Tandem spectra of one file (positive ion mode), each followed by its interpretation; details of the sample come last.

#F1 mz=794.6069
strong (>30%): 184.0739 [C5H15NO4P+] 735.5756
medium (5-30%): 611.5511 [C38H76O3P+ loss of C8H9NO4] 734.8970
weak (<5%): 736.5061
What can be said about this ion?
[M+H]+ of PC O-38:5, C46H84NO7P (rule-based lipid annotation). RT = 20.0 min

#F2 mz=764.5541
strong (>30%): 146.9816 [C2H5NaO4P+] 705.4817 [C39H71NaO7P+ loss of C3H9N]
medium (5-30%): 279.2679 [C19H35O+] 581.4897 559.5075 [C37H67O3+] 764.5554 [C42H80NNaO7P+ precursor]
weak (<5%): 95.0851 [C7H11+] 121.1009 109.1009 135.1165 623.5011
Identity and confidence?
C42H80NNaO7P+; most likely C42H80NO7P as [M+Na]+. No structure assigned. Class: Glycerophospholipids. RT = 20.0 min

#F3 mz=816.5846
strong (>30%): 633.5214 757.5138 [C43H75NaO7P+ loss of C3H9N] 146.9817 [C2H5NaO4P+] 611.5391 [C41H71O3+]
medium (5-30%): 97.1008 [C7H13+] 758.5180 111.1166 [C8H15+] 634.5258 816.5873 [C46H84NNaO7P+ precursor]
weak (<5%): 184.0732
Best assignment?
C46H84NNaO7P+; most likely C46H84NO7P as [M+Na]+. No structure assigned. RT = 20.1 min

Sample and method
Source: Homo sapiens
Acquired on: LTQ Velos ETD
Study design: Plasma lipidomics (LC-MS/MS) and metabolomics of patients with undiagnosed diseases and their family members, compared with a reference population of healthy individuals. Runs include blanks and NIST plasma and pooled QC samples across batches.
Method: LC-MS/MS lipidomics, positive mode
Material: blood plasma
Project: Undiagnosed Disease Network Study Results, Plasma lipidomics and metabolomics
